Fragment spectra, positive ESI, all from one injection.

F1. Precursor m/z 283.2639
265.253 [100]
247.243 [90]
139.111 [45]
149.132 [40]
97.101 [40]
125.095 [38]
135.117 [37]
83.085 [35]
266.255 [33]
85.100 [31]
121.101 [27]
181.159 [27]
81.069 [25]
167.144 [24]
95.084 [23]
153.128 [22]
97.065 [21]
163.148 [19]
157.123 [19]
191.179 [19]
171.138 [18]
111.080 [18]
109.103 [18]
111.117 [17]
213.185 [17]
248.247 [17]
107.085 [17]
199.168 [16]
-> Composition C18H35O2+; not identified further. Observed at 6.3 min.
Peak assignments: 81.069 = C6H9+; 83.085 = C6H11+; 95.084 = C7H11+ loss of C11H24O2; 97.065 = C6H9O+ loss of C12H26O; 97.101 = C7H13+ loss of C11H22O2; 107.085 = C8H11+ loss of C10H24O2; 109.103 = C8H13+ loss of C10H22O2; 111.080 = C7H11O+ loss of C11H24O; 111.117 = C8H15+ loss of C10H20O2; 121.101 = C9H13+ loss of C9H22O2; 125.095 = C8H13O+ loss of C10H22O; 135.117 = C10H15+ loss of C8H20O2; 139.111 = C9H15O+ loss of C9H20O; 149.132 = C11H17+ loss of C7H18O2; 153.128 = C10H17O+ loss of C8H18O; 157.123 = C9H17O2+ loss of C9H18; 167.144 = C11H19O+ loss of C7H16O; 171.138 = C10H19O2+ loss of C8H16; 181.159 = C12H21O+ loss of C6H14O; 199.168 = C12H23O2+ loss of C6H12; 213.185 = C13H25O2+ loss of C5H10; 247.243 = C18H31+ loss of 2 H2O; 265.253 = C18H33O+ loss of H2O

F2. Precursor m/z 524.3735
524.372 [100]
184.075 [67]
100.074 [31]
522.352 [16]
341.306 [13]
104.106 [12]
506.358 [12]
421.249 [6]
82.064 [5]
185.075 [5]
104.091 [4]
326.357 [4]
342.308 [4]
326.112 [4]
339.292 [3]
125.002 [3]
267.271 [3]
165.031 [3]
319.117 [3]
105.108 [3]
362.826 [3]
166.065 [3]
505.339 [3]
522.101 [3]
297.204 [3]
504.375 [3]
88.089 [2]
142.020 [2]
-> lysophosphatidylcholine; LPC 18:0; C26H54NO7P; [M+H]+. Branching and the place of the chain on the backbone are not determined. Observed at 7.0 min.
Peak assignments: 82.064 = C5H8N+; 104.106 = C5H14NO+; 165.031 = C5H10O4P+; 267.271 = C18H35O+; 341.306 = C21H41O3+ loss of C5H14NO4P; 506.358 = C26H53NO6P+ loss of H2O; 524.372 = C26H55NO7P+ (precursor)

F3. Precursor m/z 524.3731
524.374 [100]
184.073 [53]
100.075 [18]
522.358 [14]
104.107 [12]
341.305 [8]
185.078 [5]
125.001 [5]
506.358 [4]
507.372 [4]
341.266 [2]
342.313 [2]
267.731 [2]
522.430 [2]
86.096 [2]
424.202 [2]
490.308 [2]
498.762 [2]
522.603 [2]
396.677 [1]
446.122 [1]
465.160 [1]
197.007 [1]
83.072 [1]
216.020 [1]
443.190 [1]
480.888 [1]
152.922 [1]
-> [M+H]+ of LPC 18:0, C26H54NO7P (rule-based lipid annotation). The spectrum gives chain length, not branching or attachment site. Observed at 7.0 min.
Peak assignments: 100.075 = C5H10NO+; 104.107 = C5H14NO+; 125.001 = C2H6O4P+; 184.073 = C5H15NO4P+; 341.305 = C21H41O3+ loss of C5H14NO4P; 506.358 = C26H53NO6P+ loss of H2O; 524.374 = C26H55NO7P+ (precursor)

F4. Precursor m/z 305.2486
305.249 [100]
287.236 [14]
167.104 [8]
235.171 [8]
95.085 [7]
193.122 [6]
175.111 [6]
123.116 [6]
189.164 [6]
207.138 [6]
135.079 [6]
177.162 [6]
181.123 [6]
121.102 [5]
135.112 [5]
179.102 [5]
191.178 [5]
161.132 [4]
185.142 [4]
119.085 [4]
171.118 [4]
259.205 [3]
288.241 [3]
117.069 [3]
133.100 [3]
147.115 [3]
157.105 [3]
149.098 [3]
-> Composition C20H33O2+; not identified further. Observed at 7.1 min.
Peak assignments: 95.085 = C7H11+; 119.085 = C9H11+ loss of C11H22O2; 121.102 = C9H13+ loss of C11H20O2; 123.116 = C9H15+ loss of C11H18O2; 133.100 = C10H13+ loss of C10H20O2; 161.132 = C12H17+ loss of C8H16O2; 175.111 = C12H15O+ loss of C8H18O; 181.123 = C11H17O2+ loss of C9H16; 189.164 = C14H21+ loss of C6H12O2; 191.178 = C14H23+ loss of C6H10O2; 193.122 = C12H17O2+ loss of C8H16; 207.138 = C13H19O2+ loss of C7H14; 235.171 = C15H23O2+ loss of C5H10; 259.205 = C18H27O+ loss of C2H6O; 287.236 = C20H31O+ loss of H2O; 305.249 = C20H33O2+ (precursor)

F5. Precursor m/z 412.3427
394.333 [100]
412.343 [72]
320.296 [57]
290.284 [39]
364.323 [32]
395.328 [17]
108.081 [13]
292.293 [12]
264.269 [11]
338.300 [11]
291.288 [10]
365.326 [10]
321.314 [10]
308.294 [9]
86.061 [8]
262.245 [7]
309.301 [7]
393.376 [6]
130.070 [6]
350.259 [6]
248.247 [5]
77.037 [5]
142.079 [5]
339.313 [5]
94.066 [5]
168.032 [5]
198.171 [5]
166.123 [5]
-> Best ion formula, uncertain: C24H46NO4+. Observed at 7.5 min.
Peak assignments: 86.061 = C4H8NO+; 94.066 = C6H8N+; 108.081 = C7H10N+; 166.123 = C10H16NO+; 264.269 = C18H34N+ loss of C6H12O4; 290.284 = C20H36N+ loss of C4H10O4; 308.294 = C20H38NO+ loss of C4H8O3; 320.296 = C21H38NO+ loss of C3H8O3; 321.314 = C22H41O+ loss of C2H5NO3; 364.323 = C23H42NO2+ loss of CH4O2; 394.333 = C24H44NO3+ loss of H2O; 412.343 = C24H46NO4+ (precursor)

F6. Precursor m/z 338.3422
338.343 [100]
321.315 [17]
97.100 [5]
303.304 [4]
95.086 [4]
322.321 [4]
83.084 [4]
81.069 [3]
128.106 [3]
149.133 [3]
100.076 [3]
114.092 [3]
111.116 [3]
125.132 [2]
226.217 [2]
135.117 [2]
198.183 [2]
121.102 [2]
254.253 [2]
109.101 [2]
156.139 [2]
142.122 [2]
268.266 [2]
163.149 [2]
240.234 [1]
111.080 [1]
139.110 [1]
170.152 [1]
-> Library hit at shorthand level: FA 22:1 amide | C22H43NO | [M+H]+. The chain is known only by its carbons and double bonds. Compound class: fatty acid amide. Observed at 8.3 min.
Peak assignments: 81.069 = C6H9+; 83.084 = C6H11+; 95.086 = C7H11+; 97.100 = C7H13+; 100.076 = C5H10NO+; 109.101 = C8H13+; 111.080 = C7H11O+; 111.116 = C8H15+; 114.092 = C6H12NO+; 121.102 = C9H13+; 125.132 = C9H17+; 128.106 = C7H14NO+; 135.117 = C10H15+; 142.122 = C8H16NO+ loss of C14H28; 149.133 = C11H17+ loss of C11H27NO; 156.139 = C9H18NO+ loss of C13H26; 163.149 = C12H19+ loss of C10H25NO; 226.217 = C14H28NO+ loss of C8H16; 240.234 = C15H30NO+ loss of C7H14; 268.266 = C17H34NO+ loss of C5H10; 303.304 = C22H39+ loss of H2O + NH3; 321.315 = C22H41O+ loss of NH3; 338.343 = C22H44NO+ (precursor)

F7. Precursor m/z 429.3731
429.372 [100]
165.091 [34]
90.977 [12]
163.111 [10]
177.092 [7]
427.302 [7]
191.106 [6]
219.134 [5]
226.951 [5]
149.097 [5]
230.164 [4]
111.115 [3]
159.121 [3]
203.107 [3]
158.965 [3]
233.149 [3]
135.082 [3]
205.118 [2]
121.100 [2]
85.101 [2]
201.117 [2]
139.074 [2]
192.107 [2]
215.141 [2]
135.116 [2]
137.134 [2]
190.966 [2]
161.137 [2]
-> Composition C29H49O2+; not identified further. Observed at 8.9 min.
Peak assignments: 85.101 = C6H13+; 135.082 = C9H11O+; 135.116 = C10H15+; 149.097 = C10H13O+; 163.111 = C11H15O+; 165.091 = C10H13O2+; 177.092 = C11H13O2+; 191.106 = C12H15O2+; 203.107 = C13H15O2+; 429.372 = C29H49O2+ (precursor)

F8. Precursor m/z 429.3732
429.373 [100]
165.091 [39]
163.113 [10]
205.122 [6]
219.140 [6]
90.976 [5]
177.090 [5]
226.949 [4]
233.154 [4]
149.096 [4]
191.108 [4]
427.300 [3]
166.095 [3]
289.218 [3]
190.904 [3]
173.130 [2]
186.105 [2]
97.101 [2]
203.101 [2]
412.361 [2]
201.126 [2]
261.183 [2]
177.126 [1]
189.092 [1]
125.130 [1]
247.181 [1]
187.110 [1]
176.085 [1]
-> Best ion formula, uncertain: C29H49O2+. Likely class: Prenol lipids. Observed at 9.0 min.
Peak assignments: 97.101 = C7H13+; 149.096 = C10H13O+; 163.113 = C11H15O+; 165.091 = C10H13O2+; 177.090 = C11H13O2+; 191.108 = C12H15O2+; 201.126 = C14H17O+; 205.122 = C13H17O2+; 219.140 = C14H19O2+; 233.154 = C15H21O2+ loss of C14H28; 289.218 = C19H29O2+ loss of C10H20; 429.373 = C29H49O2+ (precursor)

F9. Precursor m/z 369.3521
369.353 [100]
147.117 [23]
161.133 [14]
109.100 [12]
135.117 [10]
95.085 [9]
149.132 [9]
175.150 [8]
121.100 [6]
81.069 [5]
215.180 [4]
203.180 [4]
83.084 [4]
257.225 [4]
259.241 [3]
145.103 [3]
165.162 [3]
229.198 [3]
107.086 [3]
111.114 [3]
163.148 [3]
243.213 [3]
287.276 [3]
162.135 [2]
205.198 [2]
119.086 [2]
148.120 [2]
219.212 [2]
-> Composition C27H45+; not identified further. Likely class: Steroids and steroid derivatives. Observed at 9.5 min.
Peak assignments: 81.069 = C6H9+; 83.084 = C6H11+; 95.085 = C7H11+; 107.086 = C8H11+; 109.100 = C8H13+; 119.086 = C9H11+; 121.100 = C9H13+; 135.117 = C10H15+; 147.117 = C11H15+; 149.132 = C11H17+; 161.133 = C12H17+; 163.148 = C12H19+; 175.150 = C13H19+ loss of C14H26; 203.180 = C15H23+ loss of C12H22; 215.180 = C16H23+ loss of C11H22; 219.212 = C16H27+ loss of C11H18; 257.225 = C19H29+ loss of C8H16; 259.241 = C19H31+ loss of C8H14; 287.276 = C21H35+ loss of C6H10; 369.353 = C27H45+ (precursor)

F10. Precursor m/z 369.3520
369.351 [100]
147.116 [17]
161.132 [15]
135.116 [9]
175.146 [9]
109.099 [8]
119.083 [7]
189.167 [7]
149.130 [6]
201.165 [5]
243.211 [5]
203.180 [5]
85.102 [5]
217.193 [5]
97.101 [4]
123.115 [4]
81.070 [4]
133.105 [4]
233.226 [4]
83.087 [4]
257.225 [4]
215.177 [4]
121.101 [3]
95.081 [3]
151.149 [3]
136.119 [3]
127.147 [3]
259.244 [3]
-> Composition C27H45+; not identified further. Likely class: Steroids and steroid derivatives. Observed at 9.5 min.
Peak assignments: 81.070 = C6H9+; 85.102 = C6H13+; 97.101 = C7H13+; 121.101 = C9H13+; 127.147 = C9H19+; 135.116 = C10H15+; 147.116 = C11H15+; 151.149 = C11H19+; 161.132 = C12H17+; 201.165 = C15H21+ loss of C12H24; 203.180 = C15H23+ loss of C12H22; 233.226 = C17H29+ loss of C10H16; 243.211 = C18H27+ loss of C9H18; 257.225 = C19H29+ loss of C8H16; 369.351 = C27H45+ (precursor)

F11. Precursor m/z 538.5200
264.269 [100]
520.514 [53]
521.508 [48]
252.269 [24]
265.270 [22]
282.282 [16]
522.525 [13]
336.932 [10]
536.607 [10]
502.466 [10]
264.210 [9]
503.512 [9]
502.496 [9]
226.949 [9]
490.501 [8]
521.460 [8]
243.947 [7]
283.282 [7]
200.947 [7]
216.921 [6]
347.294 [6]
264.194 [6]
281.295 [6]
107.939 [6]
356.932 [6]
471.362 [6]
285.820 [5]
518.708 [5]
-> Head-group and chain ions give ceramide: Cer 18:1;O2/16:0, C34H67NO3, [M+H]+. Observed at 9.7 min.
Peak assignments: 252.269 = C17H34N+; 264.269 = C18H34N+; 490.501 = C33H64NO+ loss of CH4O2; 502.496 = C34H64NO+ loss of 2 H2O

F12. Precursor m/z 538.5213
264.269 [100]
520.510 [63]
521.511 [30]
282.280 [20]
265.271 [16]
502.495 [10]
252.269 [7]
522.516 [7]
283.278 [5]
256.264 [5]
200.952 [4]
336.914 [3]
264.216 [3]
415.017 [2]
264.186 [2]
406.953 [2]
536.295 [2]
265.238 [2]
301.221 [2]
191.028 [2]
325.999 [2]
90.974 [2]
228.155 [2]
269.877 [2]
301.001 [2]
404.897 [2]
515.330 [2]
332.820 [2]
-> Cer 18:1;O2/16:0, C34H67NO3, [M+H]+; ceramide by its class-specific fragments. Double-bond positions are not determined. Observed at 9.7 min.
Peak assignments: 252.269 = C17H34N+; 256.264 = C16H34NO+; 264.269 = C18H34N+; 282.280 = C18H36NO+; 502.495 = C34H64NO+ loss of 2 H2O; 520.510 = C34H66NO2+ loss of H2O

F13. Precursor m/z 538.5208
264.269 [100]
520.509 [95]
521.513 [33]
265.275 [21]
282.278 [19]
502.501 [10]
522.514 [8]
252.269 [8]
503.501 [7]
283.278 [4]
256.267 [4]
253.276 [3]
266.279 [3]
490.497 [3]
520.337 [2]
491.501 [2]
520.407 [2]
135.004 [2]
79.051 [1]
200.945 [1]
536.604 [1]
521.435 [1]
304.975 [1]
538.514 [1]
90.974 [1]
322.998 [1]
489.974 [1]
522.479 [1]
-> Level 3: Cer 18:1;O2/16:0 | C34H67NO3 | [M+H]+. Double-bond positions are not determined. Observed at 9.7 min.
Peak assignments: 252.269 = C17H34N+; 264.269 = C18H34N+; 282.278 = C18H36NO+; 502.501 = C34H64NO+ loss of 2 H2O; 520.509 = C34H66NO2+ loss of H2O; 538.514 = C34H68NO3+ (precursor)

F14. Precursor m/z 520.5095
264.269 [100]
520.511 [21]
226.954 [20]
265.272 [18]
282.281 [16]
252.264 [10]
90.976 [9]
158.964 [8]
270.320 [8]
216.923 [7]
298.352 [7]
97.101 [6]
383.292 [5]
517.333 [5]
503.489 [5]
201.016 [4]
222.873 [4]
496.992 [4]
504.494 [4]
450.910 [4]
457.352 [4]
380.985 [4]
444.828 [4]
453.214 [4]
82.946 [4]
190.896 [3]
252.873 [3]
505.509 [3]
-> Composition C34H66NO2+; not identified further. Likely class: Sphingolipids. Observed at 9.7 min.
Peak assignments: 97.101 = C7H13+; 264.269 = C18H34N+; 282.281 = C18H36NO+; 520.511 = C34H66NO2+ (precursor)

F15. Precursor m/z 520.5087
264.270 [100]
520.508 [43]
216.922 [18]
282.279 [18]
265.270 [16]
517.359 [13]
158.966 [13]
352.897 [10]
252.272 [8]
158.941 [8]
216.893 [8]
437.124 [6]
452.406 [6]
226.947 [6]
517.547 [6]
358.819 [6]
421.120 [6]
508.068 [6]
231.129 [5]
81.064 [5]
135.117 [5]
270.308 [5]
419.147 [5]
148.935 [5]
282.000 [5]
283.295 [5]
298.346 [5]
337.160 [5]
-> Composition C34H66NO2+; not identified further. Likely class: Sphingolipids. Observed at 9.8 min.
Peak assignments: 135.117 = C10H15+; 264.270 = C18H34N+; 282.279 = C18H36NO+; 298.346 = C20H44N+; 520.508 = C34H66NO2+ (precursor)

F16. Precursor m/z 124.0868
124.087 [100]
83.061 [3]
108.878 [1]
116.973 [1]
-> Composition C6H10N3+; not identified further. Observed at 10.0 min.
Peak assignments: 83.061 = C4H7N2+ loss of C2H3N; 124.087 = C6H10N3+ (precursor)

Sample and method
Organism: Homo sapiens
Instrument: impact
Study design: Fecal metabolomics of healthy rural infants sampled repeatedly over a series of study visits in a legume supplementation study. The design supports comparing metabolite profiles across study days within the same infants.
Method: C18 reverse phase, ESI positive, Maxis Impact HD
Clinical group: healthy
Extract: ethanol-water (9:1)
Material: feces
Time: day 0
Project: Malawi Legume Study
Tags: Stool, metabolomics
